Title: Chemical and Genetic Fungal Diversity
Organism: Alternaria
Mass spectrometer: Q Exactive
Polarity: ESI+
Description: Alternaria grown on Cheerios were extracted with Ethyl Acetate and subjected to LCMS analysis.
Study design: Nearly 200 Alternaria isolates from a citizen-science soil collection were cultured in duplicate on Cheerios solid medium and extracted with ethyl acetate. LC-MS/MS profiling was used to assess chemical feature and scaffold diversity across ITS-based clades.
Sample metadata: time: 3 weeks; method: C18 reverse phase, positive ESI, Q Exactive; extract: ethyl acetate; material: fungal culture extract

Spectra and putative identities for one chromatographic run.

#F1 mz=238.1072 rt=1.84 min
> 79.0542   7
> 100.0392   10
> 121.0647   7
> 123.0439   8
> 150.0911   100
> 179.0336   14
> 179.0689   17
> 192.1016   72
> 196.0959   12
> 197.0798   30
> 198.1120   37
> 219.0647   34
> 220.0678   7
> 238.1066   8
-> Ion formula C12H16NO4+; adduct and structure open. Confidence 1.00.
Fragment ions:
  238.1066 precursor
  197.0798 C10H13O4+ loss of C2H3N
  196.0959 C10H14NO3+ loss of C2H2O
  192.1016 C11H14NO2+ loss of CH2O2
  179.0336 C9H7O4+ loss of C3H9N
  150.0911 C9H12NO+ loss of C3H4O3
  123.0439 C7H7O2+
  121.0647 C8H9O+
  100.0392 C4H6NO2+
  79.0542 C6H7+

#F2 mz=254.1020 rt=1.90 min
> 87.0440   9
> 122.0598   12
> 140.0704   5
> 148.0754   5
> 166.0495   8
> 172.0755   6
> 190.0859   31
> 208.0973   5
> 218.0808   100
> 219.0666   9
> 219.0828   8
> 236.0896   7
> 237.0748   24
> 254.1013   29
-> Ion formula C12H16NO5+; adduct and structure open. Confidence 0.99.
Fragment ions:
  254.1013 precursor
  237.0748 C12H13O5+ loss of NH3
  218.0808 C12H12NO3+ loss of 2 H2O
  208.0973 C11H14NO3+ loss of CH2O2
  190.0859 C11H12NO2+ loss of CH2O2 + H2O
  172.0755 C11H10NO+ loss of CH6O4
  166.0495 C8H8NO3+ loss of C4H8O2
  148.0754 C9H10NO+
  140.0704 C7H10NO2+
  122.0598 C7H8NO+
  87.0440 C4H7O2+

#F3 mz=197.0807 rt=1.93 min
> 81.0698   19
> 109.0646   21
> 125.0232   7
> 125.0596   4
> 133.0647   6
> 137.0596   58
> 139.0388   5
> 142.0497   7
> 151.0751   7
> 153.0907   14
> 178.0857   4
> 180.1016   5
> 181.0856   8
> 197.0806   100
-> Likely formula C10H12O4 ([M+H]+, ion C10H13O4+). Confidence 0.91.
Fragment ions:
  197.0806 precursor
  153.0907 C9H13O2+ loss of CO2
  151.0751 C9H11O2+ loss of CH2O2
  139.0388 C7H7O3+ loss of C3H6O
  137.0596 C8H9O2+ loss of C2H4O2
  133.0647 C9H9O+ loss of CH2O2 + H2O
  125.0596 C7H9O2+ loss of C3H4O2
  125.0232 C6H5O3+ loss of C4H8O
  109.0646 C7H9O+ loss of C3H4O3
  81.0698 C6H9+

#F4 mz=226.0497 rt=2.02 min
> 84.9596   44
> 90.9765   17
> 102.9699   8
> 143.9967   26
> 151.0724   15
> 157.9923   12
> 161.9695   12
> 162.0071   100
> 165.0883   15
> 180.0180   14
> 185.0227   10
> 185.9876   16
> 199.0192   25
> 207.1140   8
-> No annotation.

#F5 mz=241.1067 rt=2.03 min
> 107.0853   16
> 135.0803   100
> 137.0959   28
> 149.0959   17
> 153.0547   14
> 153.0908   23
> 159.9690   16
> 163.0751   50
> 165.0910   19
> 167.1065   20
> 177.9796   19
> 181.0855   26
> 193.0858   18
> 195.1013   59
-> Ion formula C12H17O5+; adduct and structure open. Confidence 1.00.
Fragment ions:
  195.1013 C11H15O3+ loss of CH2O2
  193.0858 C11H13O3+ loss of CH4O2
  181.0855 C10H13O3+ loss of C2H4O2
  167.1065 C10H15O2+ loss of C2H2O3
  165.0910 C10H13O2+ loss of C2H4O3
  163.0751 C10H11O2+ loss of C2H6O3
  153.0908 C9H13O2+ loss of C3H4O3
  153.0547 C8H9O3+ loss of C4H8O2
  149.0959 C10H13O+ loss of C2H4O4
  137.0959 C9H13O+
  135.0803 C9H11O+
  107.0853 C8H11+

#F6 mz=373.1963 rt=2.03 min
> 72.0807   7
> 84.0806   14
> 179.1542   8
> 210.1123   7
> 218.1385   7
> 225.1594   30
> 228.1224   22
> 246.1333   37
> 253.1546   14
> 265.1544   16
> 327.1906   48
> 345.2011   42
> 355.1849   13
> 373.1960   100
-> Ion formula C17H29N2O7+; adduct and structure open. Confidence 0.99.
Fragment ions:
  373.1960 precursor
  355.1849 C17H27N2O6+ loss of H2O
  345.2011 C16H29N2O6+ loss of CO
  327.1906 C16H27N2O5+ loss of CH2O2
  265.1544 C14H21N2O3+
  253.1546 C13H21N2O3+
  246.1333 C11H20NO5+
  228.1224 C11H18NO4+
  225.1594 C12H21N2O2+
  218.1385 C10H20NO4+
  210.1123 C11H16NO3+
  179.1542 C11H19N2+
  84.0806 C5H10N+
  72.0807 C4H10N+

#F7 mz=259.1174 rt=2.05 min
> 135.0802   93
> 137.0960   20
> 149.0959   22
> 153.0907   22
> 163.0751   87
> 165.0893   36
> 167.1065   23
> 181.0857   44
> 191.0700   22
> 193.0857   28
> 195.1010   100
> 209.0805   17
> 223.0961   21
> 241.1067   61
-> Likely formula C12H18O6 ([M+H]+, ion C12H19O6+). Confidence 0.95.
Fragment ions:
  241.1067 C12H17O5+ loss of H2O
  223.0961 C12H15O4+ loss of 2 H2O
  209.0805 C11H13O4+ loss of CH6O2
  195.1010 C11H15O3+ loss of CH2O2 + H2O
  193.0857 C11H13O3+ loss of CH6O3
  191.0700 C11H11O3+ loss of CH8O3
  181.0857 C10H13O3+ loss of C2H6O3
  167.1065 C10H15O2+ loss of C2H4O4
  163.0751 C10H11O2+ loss of C2H8O4
  153.0907 C9H13O2+
  149.0959 C10H13O+
  137.0960 C9H13O+
  135.0802 C9H11O+

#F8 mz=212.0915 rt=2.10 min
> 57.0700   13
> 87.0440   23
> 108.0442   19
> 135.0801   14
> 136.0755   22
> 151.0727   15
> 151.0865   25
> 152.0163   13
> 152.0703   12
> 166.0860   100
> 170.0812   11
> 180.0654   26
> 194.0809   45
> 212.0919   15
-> Likely formula C10H13NO4 ([M+H]+, ion C10H14NO4+). Confidence 0.77.
Fragment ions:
  212.0919 precursor
  194.0809 C10H12NO3+ loss of H2O
  180.0654 C9H10NO3+ loss of CH4O
  170.0812 C8H12NO3+ loss of C2H2O
  166.0860 C9H12NO2+ loss of CH2O2
  152.0703 C8H10NO2+ loss of C2H4O2
  136.0755 C8H10NO+ loss of C2H4O3
  135.0801 C9H11O+ loss of CH3NO3
  108.0442 C6H6NO+
  87.0440 C4H7O2+
  57.0700 C4H9+

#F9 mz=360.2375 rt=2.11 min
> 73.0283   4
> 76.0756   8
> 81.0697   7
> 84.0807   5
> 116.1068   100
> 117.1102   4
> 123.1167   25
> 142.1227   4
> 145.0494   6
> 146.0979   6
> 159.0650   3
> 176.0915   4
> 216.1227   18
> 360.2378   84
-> Likely formula C18H33NO6 ([M+H]+, ion C18H34NO6+). Confidence 0.95.
Fragment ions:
  360.2378 precursor
  216.1227 C10H18NO4+
  145.0494 C6H9O4+
  142.1227 C8H16NO+
  123.1167 C9H15+
  116.1068 C6H14NO+
  84.0807 C5H10N+
  81.0697 C6H9+
  76.0756 C3H10NO+

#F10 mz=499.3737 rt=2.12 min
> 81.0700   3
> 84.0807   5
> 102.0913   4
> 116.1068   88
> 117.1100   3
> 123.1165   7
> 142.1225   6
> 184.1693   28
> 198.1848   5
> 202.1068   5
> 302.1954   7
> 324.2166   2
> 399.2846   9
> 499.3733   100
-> Likely formula C27H50N2O6 ([M+H]+, ion C27H51N2O6+). Confidence 0.94.
Fragment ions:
  499.3733 precursor
  399.2846 C21H39N2O5+
  302.1954 C15H28NO5+
  202.1068 C9H16NO4+
  198.1848 C12H24NO+
  184.1693 C11H22NO+
  142.1225 C8H16NO+
  123.1165 C9H15+
  116.1068 C6H14NO+
  102.0913 C5H12NO+
  84.0807 C5H10N+

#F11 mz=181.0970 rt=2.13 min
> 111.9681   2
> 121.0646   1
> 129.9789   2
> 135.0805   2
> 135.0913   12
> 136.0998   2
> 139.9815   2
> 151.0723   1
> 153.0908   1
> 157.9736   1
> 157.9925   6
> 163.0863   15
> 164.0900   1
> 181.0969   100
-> Ion formula C9H13N2O2+; adduct and structure open. Confidence 0.99.
Fragment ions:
  181.0969 precursor
  163.0863 C9H11N2O+ loss of H2O
  136.0998 C8H12N2+•
  135.0913 C8H11N2+ loss of CH2O2
  121.0646 C8H9O+ loss of CH4N2O

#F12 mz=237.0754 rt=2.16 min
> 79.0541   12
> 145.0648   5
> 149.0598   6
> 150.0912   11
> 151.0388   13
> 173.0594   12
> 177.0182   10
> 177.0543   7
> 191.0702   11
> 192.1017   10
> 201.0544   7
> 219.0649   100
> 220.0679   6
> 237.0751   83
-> Ion formula C12H13O5+; adduct and structure open. Confidence 1.00.
Fragment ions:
  237.0751 precursor
  219.0649 C12H11O4+ loss of H2O
  201.0544 C12H9O3+ loss of 2 H2O
  191.0702 C11H11O3+ loss of CH2O2
  177.0543 C10H9O3+ loss of C2H4O2
  177.0182 C9H5O4+ loss of C3H8O
  173.0594 C11H9O2+ loss of CH2O2 + H2O
  151.0388 C8H7O3+ loss of C4H6O2
  149.0598 C9H9O2+ loss of C3H4O3
  145.0648 C10H9O+ loss of C2H4O4
  79.0541 C6H7+

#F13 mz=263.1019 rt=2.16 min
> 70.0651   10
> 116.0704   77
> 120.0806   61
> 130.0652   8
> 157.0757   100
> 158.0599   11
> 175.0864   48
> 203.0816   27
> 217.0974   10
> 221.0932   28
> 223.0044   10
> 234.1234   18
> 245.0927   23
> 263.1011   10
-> Ion formula C13H15N2O4+; adduct and structure open. Confidence 0.92.
Possible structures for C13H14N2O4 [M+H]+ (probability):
  CC(=O)N1C(C(=O)O)CC2(O)c3ccccc3NC12 16%
  none of these 84%
Fragment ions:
  263.1011 precursor
  245.0927 C13H13N2O3+ loss of H2O
  217.0974 C12H13N2O2+ loss of CH2O2
  203.0816 C11H11N2O2+ loss of C2H4O2
  175.0864 C10H11N2O+ loss of C3H4O3
  158.0599 C10H8NO+
  157.0757 C10H9N2+
  130.0652 C9H8N+
  120.0806 C8H10N+
  116.0704 C5H10NO2+
  70.0651 C4H8N+

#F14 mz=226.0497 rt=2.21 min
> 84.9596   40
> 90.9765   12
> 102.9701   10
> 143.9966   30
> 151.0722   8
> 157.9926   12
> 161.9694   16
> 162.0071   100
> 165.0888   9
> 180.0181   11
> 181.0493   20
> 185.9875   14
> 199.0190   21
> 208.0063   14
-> Not annotated.

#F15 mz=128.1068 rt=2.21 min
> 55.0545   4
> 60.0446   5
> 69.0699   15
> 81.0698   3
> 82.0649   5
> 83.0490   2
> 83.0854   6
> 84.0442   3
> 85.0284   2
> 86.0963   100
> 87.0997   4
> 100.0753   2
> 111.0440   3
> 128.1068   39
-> Ion formula C7H14NO+; adduct and structure open. Confidence 1.00.
Possible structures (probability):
  3-Amino-5-methylhexanoic acid, CC(C)CC(N)CC(=O)O as [M+H-H2O]+ 24%
  4-butylazetidin-2-one, CCCCC1CC(=O)N1 as [M+H]+ 5%
  3-Amino-4-methylhexanoic acid, CCC(C)C(N)CC(=O)O as [M+H-H2O]+ 4%
  4-(2-methylpropyl)azetidin-2-one, CC(C)CC1CC(=O)N1 as [M+H]+ 3%
  none of these 64%
Fragment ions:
  128.1068 precursor
  86.0963 C5H12N+ loss of C2H2O
  83.0854 C6H11+ loss of CH3NO
  82.0649 C5H8N+ loss of C2H6O
  69.0699 C5H9+ loss of C2H5NO
  60.0446 C2H6NO+ loss of C5H8
  55.0545 C4H7+ loss of C3H7NO

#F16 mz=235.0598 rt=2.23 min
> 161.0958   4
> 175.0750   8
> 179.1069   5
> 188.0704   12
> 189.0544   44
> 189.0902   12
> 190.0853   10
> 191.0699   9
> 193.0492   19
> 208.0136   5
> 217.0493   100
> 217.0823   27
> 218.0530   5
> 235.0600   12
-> Likely formula C12H10O5 ([M+H]+, ion C12H11O5+). Confidence 0.92.
Possible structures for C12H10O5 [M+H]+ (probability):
  Cc1cc(=O)c2c(CC(=O)O)cc(O)cc2o1 12%
  Anhydrobrazilic Acid, COc1ccc2c(=O)c(CC(=O)O)coc2c1 8%
  6-acetyl-5,7-dihydroxy-2-methylchromen-4-one, CC(=O)c1c(O)cc2oc(C)cc(=O)c2c1O 4%
  none of these 76%
Fragment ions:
  235.0600 precursor
  217.0493 C12H9O4+ loss of H2O
  193.0492 C10H9O4+ loss of C2H2O
  191.0699 C11H11O3+ loss of CO2
  189.0544 C11H9O3+ loss of CH2O2

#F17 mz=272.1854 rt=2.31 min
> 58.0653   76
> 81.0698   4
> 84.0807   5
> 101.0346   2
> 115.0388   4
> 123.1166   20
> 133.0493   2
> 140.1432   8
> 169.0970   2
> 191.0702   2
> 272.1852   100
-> Likely formula C14H25NO4 ([M+H]+, ion C14H26NO4+). Likely class: Fatty Acyls. Confidence 0.98.
Possible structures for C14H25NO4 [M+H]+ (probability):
  COC(=O)CCC(=O)OC1CC(C)(C)NC(C)(C)C1 25%
  CC1(C)CC(OC(=O)CCCC(=O)O)CC(C)(C)N1 23%
  CC(CC(=O)OC1CC(C)(C)NC(C)(C)C1)C(=O)O 4%
  none of these 48%
Fragment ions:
  272.1852 precursor
  140.1432 C9H18N+
  123.1166 C9H15+
  115.0388 C5H7O3+
  84.0807 C5H10N+
  81.0698 C6H9+
  58.0653 C3H8N+

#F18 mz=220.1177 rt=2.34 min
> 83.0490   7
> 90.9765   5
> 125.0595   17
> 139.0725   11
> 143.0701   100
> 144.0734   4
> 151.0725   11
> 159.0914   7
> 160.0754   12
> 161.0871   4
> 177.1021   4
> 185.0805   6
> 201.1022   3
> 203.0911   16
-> Likely formula C9H14O5 ([M+NH4]+, ion C9H18NO5+). Confidence 0.98.
Fragment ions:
  203.0911 C9H15O5+ loss of NH3
  185.0805 C9H13O4+ loss of H2O + NH3
  143.0701 C7H11O3+ loss of C2H7NO2
  125.0595 C7H9O2+ loss of C2H9NO3
  83.0490 C5H7O+

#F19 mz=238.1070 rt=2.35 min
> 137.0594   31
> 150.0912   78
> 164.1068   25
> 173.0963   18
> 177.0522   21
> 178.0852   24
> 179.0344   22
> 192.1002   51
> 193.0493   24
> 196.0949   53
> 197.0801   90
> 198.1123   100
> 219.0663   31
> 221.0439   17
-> Ion formula C12H16NO4+; adduct and structure open. Likely class: Carboxylic acids and derivatives. Confidence 0.98.
Fragment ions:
  197.0801 C10H13O4+ loss of C2H3N
  193.0493 C10H9O4+ loss of C2H7N
  179.0344 C9H7O4+ loss of C3H9N
  178.0852 C10H12NO2+ loss of C2H4O2
  164.1068 C10H14NO+ loss of C2H2O3
  150.0912 C9H12NO+ loss of C3H4O3
  137.0594 C8H9O2+

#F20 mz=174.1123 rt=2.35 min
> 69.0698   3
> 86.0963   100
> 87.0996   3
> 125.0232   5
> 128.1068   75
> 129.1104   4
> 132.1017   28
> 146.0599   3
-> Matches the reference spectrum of N-acetyl-l-leucine. Formula C8H15NO3, ion [M+H]+, structure CC(=O)NC(CC(C)C)C(=O)O. Alternative with the same formula: N-Acetyl-D-allo-isoleucine (CCC(C)C(NC(C)=O)C(=O)O).
Fragment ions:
  132.1017 C6H14NO2+ loss of C2H2O
  128.1068 C7H14NO+ loss of CH2O2
  86.0963 C5H12N+ loss of C3H4O3

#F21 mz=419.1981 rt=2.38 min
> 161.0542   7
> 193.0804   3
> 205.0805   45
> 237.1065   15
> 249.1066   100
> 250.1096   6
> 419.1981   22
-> Unassigned.

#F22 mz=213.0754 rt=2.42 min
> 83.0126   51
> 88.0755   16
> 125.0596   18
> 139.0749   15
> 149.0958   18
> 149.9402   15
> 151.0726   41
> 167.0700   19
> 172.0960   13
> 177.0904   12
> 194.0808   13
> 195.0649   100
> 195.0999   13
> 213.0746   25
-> Likely formula C10H12O5 ([M+H]+, ion C10H13O5+). Likely class: Pyrans. Confidence 0.96.
Fragment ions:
  213.0746 precursor
  195.0649 C10H11O4+ loss of H2O
  167.0700 C9H11O3+ loss of CH2O2
  139.0749 C8H11O2+ loss of C2H2O3
  125.0596 C7H9O2+ loss of C3H4O3
  83.0126 C4H3O2+

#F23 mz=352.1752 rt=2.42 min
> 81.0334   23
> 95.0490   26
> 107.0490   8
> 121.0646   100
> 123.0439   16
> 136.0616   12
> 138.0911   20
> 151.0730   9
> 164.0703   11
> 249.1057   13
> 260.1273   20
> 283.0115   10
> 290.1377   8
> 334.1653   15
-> Likely formula C18H25NO6 ([M+H]+, ion C18H26NO6+). Likely class: Phenols. Confidence 0.90.
Possible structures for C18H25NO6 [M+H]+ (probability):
  CC(O)C(O)C(O)C(O)C=CC=CC(=O)NCCc1ccc(O)cc1 (in silico) 21%
  none of these 79%
Fragment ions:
  334.1653 C18H24NO5+ loss of H2O
  290.1377 C16H20NO4+ loss of C2H6O2
  260.1273 C15H18NO3+ loss of C3H8O3
  164.0703 C9H10NO2+
  138.0911 C8H12NO+
  123.0439 C7H7O2+
  121.0646 C8H9O+
  107.0490 C7H7O+
  95.0490 C6H7O+
  81.0334 C5H5O+

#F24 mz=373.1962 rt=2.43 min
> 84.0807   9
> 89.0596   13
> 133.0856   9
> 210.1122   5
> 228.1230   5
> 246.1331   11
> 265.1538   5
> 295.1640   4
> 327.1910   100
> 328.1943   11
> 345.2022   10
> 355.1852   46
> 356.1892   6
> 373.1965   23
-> Likely formula C17H28N2O7 ([M+H]+, ion C17H29N2O7+). Confidence 0.94.
Fragment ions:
  373.1965 precursor
  355.1852 C17H27N2O6+ loss of H2O
  345.2022 C16H29N2O6+ loss of CO
  327.1910 C16H27N2O5+ loss of CH2O2
  295.1640 C15H23N2O4+ loss of C2H6O3
  265.1538 C14H21N2O3+
  246.1331 C11H20NO5+
  228.1230 C11H18NO4+
  210.1122 C11H16NO3+
  133.0856 C6H13O3+
  89.0596 C4H9O2+
  84.0807 C5H10N+

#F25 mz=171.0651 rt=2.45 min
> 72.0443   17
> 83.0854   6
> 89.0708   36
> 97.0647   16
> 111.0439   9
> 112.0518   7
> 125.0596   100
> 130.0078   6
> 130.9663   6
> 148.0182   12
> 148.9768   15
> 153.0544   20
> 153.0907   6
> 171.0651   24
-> Likely formula C8H10O4 ([M+H]+, ion C8H11O4+). Confidence 0.98.
Possible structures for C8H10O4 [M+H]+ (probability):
  Penicillic acid, C=C(C)C(=O)C(=CC(=O)O)OC 15%
  5-hydroxy-4-methoxy-5-prop-1-en-2-ylfuran-2-one, C=C(C)C1(O)OC(=O)C=C1OC 6%
  none of these 79%
Fragment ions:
  171.0651 precursor
  153.0544 C8H9O3+ loss of H2O
  125.0596 C7H9O2+ loss of CH2O2
  111.0439 C6H7O2+ loss of C2H4O2
  97.0647 C6H9O+ loss of C2H2O3
  83.0854 C6H11+ loss of C2O4

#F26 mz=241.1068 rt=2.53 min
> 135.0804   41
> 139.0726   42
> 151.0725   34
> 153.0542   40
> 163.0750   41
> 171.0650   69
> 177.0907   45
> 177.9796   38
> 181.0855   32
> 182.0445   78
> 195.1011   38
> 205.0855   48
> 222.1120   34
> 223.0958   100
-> Likely formula C12H16O5 ([M+H]+, ion C12H17O5+). Confidence 0.94.
Fragment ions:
  223.0958 C12H15O4+ loss of H2O
  205.0855 C12H13O3+ loss of 2 H2O
  195.1011 C11H15O3+ loss of CH2O2
  181.0855 C10H13O3+ loss of C2H4O2
  177.0907 C11H13O2+ loss of CH2O2 + H2O
  171.0650 C8H11O4+ loss of C4H6O
  163.0750 C10H11O2+ loss of C2H6O3
  153.0542 C8H9O3+ loss of C4H8O2
  135.0804 C9H11O+

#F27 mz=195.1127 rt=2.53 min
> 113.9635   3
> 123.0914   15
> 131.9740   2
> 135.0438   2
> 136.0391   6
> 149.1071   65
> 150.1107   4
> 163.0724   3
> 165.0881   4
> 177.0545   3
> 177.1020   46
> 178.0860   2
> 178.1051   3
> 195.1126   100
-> Ion formula C10H15N2O2+; adduct and structure open. Confidence 0.99.
Possible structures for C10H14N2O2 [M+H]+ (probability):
  3-ethyl-4-(1H-imidazol-5-ylmethyl)oxolan-2-one, CCC1C(=O)OCC1Cc1cnc[nH]1 11%
  Laccarin, CC(O)=C1C(O)=NC2C1=NCCC2C 7%
  3-(4,5,6,7-tetrahydro-1H-benzimidazol-2-yl)propanoic acid, O=C(O)CCc1nc2c([nH]1)CCCC2 4%
  none of these 78%
Fragment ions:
  195.1126 precursor
  177.1020 C10H13N2O+ loss of H2O
  149.1071 C9H13N2+ loss of CH2O2
  136.0391 C7H6NO2+ loss of C3H9N
  123.0914 C7H11N2+ loss of C3H4O2

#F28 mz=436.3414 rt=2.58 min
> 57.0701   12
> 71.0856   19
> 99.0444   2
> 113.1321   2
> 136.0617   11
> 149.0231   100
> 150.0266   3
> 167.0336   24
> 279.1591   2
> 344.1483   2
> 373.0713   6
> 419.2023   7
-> Likely formula C26H42O4 ([M+NH4]+, ion C26H46NO4+). Likely class: Benzene and substituted derivatives. Confidence 0.94.
Fragment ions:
  167.0336 C8H7O4+
  149.0231 C8H5O3+
  71.0856 C5H11+
  57.0701 C4H9+

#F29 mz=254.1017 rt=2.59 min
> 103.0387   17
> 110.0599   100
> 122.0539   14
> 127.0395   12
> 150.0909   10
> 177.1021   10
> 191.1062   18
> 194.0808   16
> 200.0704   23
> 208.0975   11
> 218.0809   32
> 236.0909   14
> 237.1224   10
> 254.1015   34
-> Likely formula C12H15NO5 ([M+H]+, ion C12H16NO5+). Confidence 0.93.
Fragment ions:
  254.1015 precursor
  236.0909 C12H14NO4+ loss of H2O
  218.0809 C12H12NO3+ loss of 2 H2O
  208.0975 C11H14NO3+ loss of CH2O2
  200.0704 C12H10NO2+ loss of 3 H2O
  194.0808 C10H12NO3+ loss of C2H4O2
  150.0909 C9H12NO+
  127.0395 C6H7O3+
  110.0599 C6H8NO+
  103.0387 C4H7O3+

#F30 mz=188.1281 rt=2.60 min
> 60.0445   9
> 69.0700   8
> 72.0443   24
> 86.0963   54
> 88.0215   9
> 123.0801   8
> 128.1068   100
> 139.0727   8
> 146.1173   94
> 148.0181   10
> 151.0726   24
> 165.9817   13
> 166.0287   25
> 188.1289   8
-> Ion formula C9H18NO3+; adduct and structure open. Likely class: Carboxylic acids and derivatives. May be an in-source fragment. Confidence 1.00.
Fragment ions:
  188.1289 precursor
  146.1173 C7H16NO2+ loss of C2H2O
  128.1068 C7H14NO+ loss of C2H4O2
  123.0801 C8H11O+ loss of CH7NO2
  86.0963 C5H12N+
  72.0443 C3H6NO+
  69.0700 C5H9+
  60.0445 C2H6NO+
